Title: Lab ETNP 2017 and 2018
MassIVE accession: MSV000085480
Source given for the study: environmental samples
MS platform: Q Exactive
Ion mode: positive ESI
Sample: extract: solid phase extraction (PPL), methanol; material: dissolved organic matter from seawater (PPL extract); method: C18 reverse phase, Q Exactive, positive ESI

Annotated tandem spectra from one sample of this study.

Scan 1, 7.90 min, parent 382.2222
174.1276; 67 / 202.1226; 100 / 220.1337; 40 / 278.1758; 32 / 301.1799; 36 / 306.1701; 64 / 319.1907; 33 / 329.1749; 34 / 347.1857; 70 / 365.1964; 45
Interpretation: The ion is C20H32NO6+.
Peaks: 365.1964 C20H29O6+ (loss of NH3) | 347.1857 C20H27O5+ (loss of H2O + NH3) | 329.1749 C20H25O4+ (loss of 2 H2O + NH3) | 319.1907 C19H27O4+ (loss of CH5NO2) | 306.1701 C17H24NO4+ (loss of C3H8O2) | 301.1799 C19H25O3+ (loss of CH7NO3) | 278.1758 C16H24NO3+ (loss of C4H8O3) | 220.1337 C13H18NO2+ (loss of C7H14O4) | 202.1226 C13H16NO+ (loss of C7H16O5) | 174.1276 C12H16N+

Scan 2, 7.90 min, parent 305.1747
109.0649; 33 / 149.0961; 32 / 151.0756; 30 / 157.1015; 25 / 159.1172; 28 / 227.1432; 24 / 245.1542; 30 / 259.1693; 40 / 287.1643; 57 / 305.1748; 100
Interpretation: The ion is C18H25O4+.
Peaks: 305.1748 C18H25O4+ (precursor) | 287.1643 C18H23O3+ (loss of H2O) | 259.1693 C17H23O2+ (loss of CH2O2) | 245.1542 C16H21O2+ (loss of C2H4O2) | 227.1432 C16H19O+ (loss of C2H6O3) | 159.1172 C12H15+ (loss of C6H10O4) | 157.1015 C12H13+ (loss of C6H12O4) | 151.0756 C9H11O2+ (loss of C9H14O2) | 149.0961 C10H13O+ (loss of C8H12O3) | 109.0649 C7H9O+ (loss of C11H16O3)

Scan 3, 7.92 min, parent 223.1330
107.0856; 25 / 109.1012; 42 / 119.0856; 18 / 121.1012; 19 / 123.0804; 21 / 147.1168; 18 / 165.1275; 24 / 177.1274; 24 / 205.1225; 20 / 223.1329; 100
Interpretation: The ion is C13H19O3+.
Peaks: 223.1329 C13H19O3+ (precursor) | 205.1225 C13H17O2+ (loss of H2O) | 177.1274 C12H17O+ (loss of CH2O2) | 165.1275 C11H17O+ (loss of C2H2O2) | 147.1168 C11H15+ (loss of C2H4O3) | 119.0856 C9H11+ (loss of C4H8O3) | 109.1012 C8H13+ (loss of C5H6O3) | 107.0856 C8H11+ (loss of C5H8O3)

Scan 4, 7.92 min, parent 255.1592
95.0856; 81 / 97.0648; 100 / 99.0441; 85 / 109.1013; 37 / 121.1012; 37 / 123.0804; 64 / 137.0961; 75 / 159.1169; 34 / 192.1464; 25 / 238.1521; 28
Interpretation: The ion is C14H23O4+.
Peaks: 159.1169 C12H15+ (loss of C2H8O4) | 137.0961 C9H13O+ (loss of C5H10O3) | 109.1013 C8H13+ (loss of C6H10O4) | 99.0441 C5H7O2+ (loss of C9H16O2) | 97.0648 C6H9O+ (loss of C8H14O3) | 95.0856 C7H11+ (loss of C7H12O4)

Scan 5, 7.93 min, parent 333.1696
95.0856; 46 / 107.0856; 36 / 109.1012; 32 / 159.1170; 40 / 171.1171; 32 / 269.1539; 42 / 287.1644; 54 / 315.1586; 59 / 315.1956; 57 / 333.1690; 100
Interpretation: The ion is C19H25O5+.
Peaks: 333.1690 C19H25O5+ (precursor) | 315.1586 C19H23O4+ (loss of H2O) | 287.1644 C18H23O3+ (loss of CH2O2) | 269.1539 C18H21O2+ (loss of CH2O2 + H2O) | 171.1171 C13H15+ (loss of C6H10O5) | 159.1170 C12H15+ (loss of C7H10O5) | 109.1012 C8H13+ | 107.0856 C8H11+ | 95.0856 C7H11+

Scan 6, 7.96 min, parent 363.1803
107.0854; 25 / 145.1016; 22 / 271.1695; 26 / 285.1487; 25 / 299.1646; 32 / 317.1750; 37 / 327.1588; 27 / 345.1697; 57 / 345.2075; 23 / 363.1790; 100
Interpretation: C20H27O6+; most likely C20H26O6 as [M+H]+. No structure assigned.
Peaks: 363.1790 C20H27O6+ (precursor) | 345.1697 C20H25O5+ (loss of H2O) | 327.1588 C20H23O4+ (loss of 2 H2O) | 317.1750 C19H25O4+ (loss of CH2O2) | 299.1646 C19H23O3+ (loss of CH2O2 + H2O) | 285.1487 C18H21O3+ (loss of C2H6O3) | 271.1695 C18H23O2+ (loss of C2H4O4) | 145.1016 C11H13+ | 107.0854 C8H11+

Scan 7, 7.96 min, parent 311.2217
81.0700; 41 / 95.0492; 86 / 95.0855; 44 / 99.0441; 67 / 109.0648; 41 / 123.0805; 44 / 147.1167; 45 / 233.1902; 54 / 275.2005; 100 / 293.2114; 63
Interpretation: The ion is C18H31O4+.
Peaks: 293.2114 C18H29O3+ (loss of H2O) | 275.2005 C18H27O2+ (loss of 2 H2O) | 233.1902 C16H25O+ (loss of C2H6O3) | 147.1167 C11H15+ (loss of C7H16O4) | 109.0648 C7H9O+ | 99.0441 C5H7O2+ | 95.0855 C7H11+ | 95.0492 C6H7O+ | 81.0700 C6H9+

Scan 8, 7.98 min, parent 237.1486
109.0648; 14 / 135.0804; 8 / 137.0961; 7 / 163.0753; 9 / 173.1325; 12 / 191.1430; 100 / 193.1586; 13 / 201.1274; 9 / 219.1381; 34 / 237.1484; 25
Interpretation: The ion is C14H21O3+.
Peaks: 237.1484 C14H21O3+ (precursor) | 219.1381 C14H19O2+ (loss of H2O) | 201.1274 C14H17O+ (loss of 2 H2O) | 193.1586 C13H21O+ (loss of CO2) | 191.1430 C13H19O+ (loss of CH2O2) | 173.1325 C13H17+ (loss of CH2O2 + H2O) | 163.0753 C10H11O2+ (loss of C4H10O) | 137.0961 C9H13O+ (loss of C5H8O2) | 135.0804 C9H11O+ (loss of C5H10O2) | 109.0648 C7H9O+ (loss of C7H12O2)

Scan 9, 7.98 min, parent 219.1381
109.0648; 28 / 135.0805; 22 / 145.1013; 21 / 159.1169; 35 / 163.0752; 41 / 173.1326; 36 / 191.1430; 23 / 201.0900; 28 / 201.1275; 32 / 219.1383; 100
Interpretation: The ion is C14H19O2+.
Peaks: 219.1383 C14H19O2+ (precursor) | 201.1275 C14H17O+ (loss of H2O) | 191.1430 C13H19O+ (loss of CO) | 173.1326 C13H17+ (loss of CH2O2) | 163.0752 C10H11O2+ (loss of C4H8) | 159.1169 C12H15+ (loss of C2H4O2) | 145.1013 C11H13+ (loss of C3H6O2) | 135.0805 C9H11O+ (loss of C5H8O) | 109.0648 C7H9O+ (loss of C7H10O)

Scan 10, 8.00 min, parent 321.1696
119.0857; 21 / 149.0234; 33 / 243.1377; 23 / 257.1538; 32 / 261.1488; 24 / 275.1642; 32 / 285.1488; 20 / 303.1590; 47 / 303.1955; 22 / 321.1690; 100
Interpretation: C18H25O5+; most likely C18H24O5 as [M+H]+. No structure assigned.
Peaks: 321.1690 C18H25O5+ (precursor) | 303.1590 C18H23O4+ (loss of H2O) | 285.1488 C18H21O3+ (loss of 2 H2O) | 275.1642 C17H23O3+ (loss of CH2O2) | 261.1488 C16H21O3+ (loss of C2H4O2) | 257.1538 C17H21O2+ (loss of CH2O2 + H2O) | 243.1377 C16H19O2+ (loss of C2H6O3) | 149.0234 C8H5O3+ (loss of C10H20O2) | 119.0857 C9H11+

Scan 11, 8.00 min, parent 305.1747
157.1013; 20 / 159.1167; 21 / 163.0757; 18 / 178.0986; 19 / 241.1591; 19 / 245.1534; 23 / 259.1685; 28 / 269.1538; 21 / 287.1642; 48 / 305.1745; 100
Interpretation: The ion is C18H25O4+.
Peaks: 305.1745 C18H25O4+ (precursor) | 287.1642 C18H23O3+ (loss of H2O) | 269.1538 C18H21O2+ (loss of 2 H2O) | 259.1685 C17H23O2+ (loss of CH2O2) | 245.1534 C16H21O2+ (loss of C2H4O2) | 241.1591 C17H21O+ (loss of CH2O2 + H2O) | 178.0986 C11H14O2+• | 163.0757 C10H11O2+ (loss of C8H14O2) | 159.1167 C12H15+ (loss of C6H10O4) | 157.1013 C12H13+ (loss of C6H12O4)

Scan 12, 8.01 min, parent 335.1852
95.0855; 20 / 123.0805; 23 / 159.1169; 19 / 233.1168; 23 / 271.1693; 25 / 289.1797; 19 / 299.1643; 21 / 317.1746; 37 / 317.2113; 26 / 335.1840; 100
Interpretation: The ion is C19H27O5+.
Peaks: 335.1840 C19H27O5+ (precursor) | 317.1746 C19H25O4+ (loss of H2O) | 299.1643 C19H23O3+ (loss of 2 H2O) | 289.1797 C18H25O3+ (loss of CH2O2) | 271.1693 C18H23O2+ (loss of CH2O2 + H2O) | 233.1168 C14H17O3+ (loss of C5H10O2) | 159.1169 C12H15+ (loss of C7H12O5) | 95.0855 C7H11+

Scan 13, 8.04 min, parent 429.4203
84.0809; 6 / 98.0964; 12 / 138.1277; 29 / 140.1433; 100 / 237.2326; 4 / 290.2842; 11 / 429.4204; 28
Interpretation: The ion is C29H53N2+.
Peaks: 429.4204 C29H53N2+ (precursor) | 290.2842 C20H36N+ (loss of C9H17N) | 237.2326 C15H29N2+ (loss of C14H24) | 140.1433 C9H18N+ | 138.1277 C9H16N+ | 98.0964 C6H12N+ | 84.0809 C5H10N+

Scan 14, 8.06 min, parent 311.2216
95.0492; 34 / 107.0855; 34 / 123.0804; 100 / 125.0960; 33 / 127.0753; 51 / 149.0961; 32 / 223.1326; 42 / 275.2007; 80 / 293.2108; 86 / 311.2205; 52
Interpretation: The ion is C18H31O4+.
Peaks: 311.2205 C18H31O4+ (precursor) | 293.2108 C18H29O3+ (loss of H2O) | 275.2007 C18H27O2+ (loss of 2 H2O) | 223.1326 C13H19O3+ (loss of C5H12O) | 149.0961 C10H13O+ (loss of C8H18O3) | 127.0753 C7H11O2+ (loss of C11H20O2) | 125.0960 C8H13O+ (loss of C10H18O3) | 107.0855 C8H11+ | 95.0492 C6H7O+

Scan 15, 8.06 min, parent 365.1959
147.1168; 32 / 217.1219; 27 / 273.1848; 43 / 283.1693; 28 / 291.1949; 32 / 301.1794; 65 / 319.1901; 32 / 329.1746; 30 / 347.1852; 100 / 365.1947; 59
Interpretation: The ion is C20H29O6+.
Peaks: 365.1947 C20H29O6+ (precursor) | 347.1852 C20H27O5+ (loss of H2O) | 329.1746 C20H25O4+ (loss of 2 H2O) | 319.1901 C19H27O4+ (loss of CH2O2) | 301.1794 C19H25O3+ (loss of CH2O2 + H2O) | 291.1949 C18H27O3+ (loss of C2H2O3) | 283.1693 C19H23O2+ (loss of CH6O4) | 273.1848 C18H25O2+ (loss of C2H4O4) | 217.1219 C14H17O2+ (loss of C6H12O4) | 147.1168 C11H15+

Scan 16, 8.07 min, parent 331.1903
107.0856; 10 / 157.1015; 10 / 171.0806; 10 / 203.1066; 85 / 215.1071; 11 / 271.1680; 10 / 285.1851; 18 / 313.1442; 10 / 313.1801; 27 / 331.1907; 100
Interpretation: The ion is C20H27O4+.
Peaks: 331.1907 C20H27O4+ (precursor) | 313.1801 C20H25O3+ (loss of H2O) | 285.1851 C19H25O2+ (loss of CH2O2) | 215.1071 C14H15O2+ (loss of C6H12O2) | 203.1066 C13H15O2+ (loss of C7H12O2) | 171.0806 C12H11O+ (loss of C8H16O3) | 157.1015 C12H13+ (loss of C8H14O4) | 107.0856 C8H11+

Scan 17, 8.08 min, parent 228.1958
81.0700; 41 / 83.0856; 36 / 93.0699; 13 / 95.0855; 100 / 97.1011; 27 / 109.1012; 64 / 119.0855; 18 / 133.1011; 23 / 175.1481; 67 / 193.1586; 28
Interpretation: The ion is C13H26NO2+. Likely class: Fatty Acyls.
Peaks: 193.1586 C13H21O+ (loss of H2O + NH3) | 175.1481 C13H19+ (loss of 2 H2O + NH3) | 133.1011 C10H13+ (loss of C3H13NO2) | 119.0855 C9H11+ (loss of C4H15NO2) | 109.1012 C8H13+ (loss of C5H13NO2) | 97.1011 C7H13+ (loss of C6H13NO2) | 95.0855 C7H11+ (loss of C6H15NO2) | 93.0699 C7H9+ (loss of C6H17NO2) | 83.0856 C6H11+ (loss of C7H15NO2) | 81.0700 C6H9+ (loss of C7H17NO2)

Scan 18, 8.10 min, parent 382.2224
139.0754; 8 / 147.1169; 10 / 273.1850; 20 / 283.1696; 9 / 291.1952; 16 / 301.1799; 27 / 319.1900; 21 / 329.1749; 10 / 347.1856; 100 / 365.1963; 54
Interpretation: C20H32NO6+; most likely C20H28O6 as [M+NH4]+. No structure assigned.
Peaks: 365.1963 C20H29O6+ (loss of NH3) | 347.1856 C20H27O5+ (loss of H2O + NH3) | 329.1749 C20H25O4+ (loss of 2 H2O + NH3) | 319.1900 C19H27O4+ (loss of CH5NO2) | 301.1799 C19H25O3+ (loss of CH7NO3) | 291.1952 C18H27O3+ (loss of C2H5NO3) | 283.1696 C19H23O2+ (loss of CH9NO4) | 273.1850 C18H25O2+ (loss of C2H7NO4) | 147.1169 C11H15+ | 139.0754 C8H11O2+

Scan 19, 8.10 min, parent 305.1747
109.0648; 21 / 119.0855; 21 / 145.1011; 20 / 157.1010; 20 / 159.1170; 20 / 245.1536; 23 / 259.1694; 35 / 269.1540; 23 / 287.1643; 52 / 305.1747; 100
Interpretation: The ion is C18H25O4+.
Peaks: 305.1747 C18H25O4+ (precursor) | 287.1643 C18H23O3+ (loss of H2O) | 269.1540 C18H21O2+ (loss of 2 H2O) | 259.1694 C17H23O2+ (loss of CH2O2) | 245.1536 C16H21O2+ (loss of C2H4O2) | 159.1170 C12H15+ (loss of C6H10O4) | 157.1010 C12H13+ (loss of C6H12O4) | 145.1011 C11H13+ (loss of C7H12O4) | 119.0855 C9H11+ (loss of C9H14O4) | 109.0648 C7H9O+ (loss of C11H16O3)

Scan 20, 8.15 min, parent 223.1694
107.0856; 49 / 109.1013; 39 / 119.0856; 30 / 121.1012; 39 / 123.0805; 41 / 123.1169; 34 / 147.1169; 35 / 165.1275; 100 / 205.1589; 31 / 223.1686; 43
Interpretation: The ion is C14H23O2+.
Peaks: 223.1686 C14H23O2+ (precursor) | 205.1589 C14H21O+ (loss of H2O) | 165.1275 C11H17O+ (loss of C3H6O) | 147.1169 C11H15+ (loss of C3H8O2) | 123.1169 C9H15+ (loss of C5H8O2) | 119.0856 C9H11+ (loss of C5H12O2) | 109.1013 C8H13+ (loss of C6H10O2) | 107.0856 C8H11+ (loss of C6H12O2)
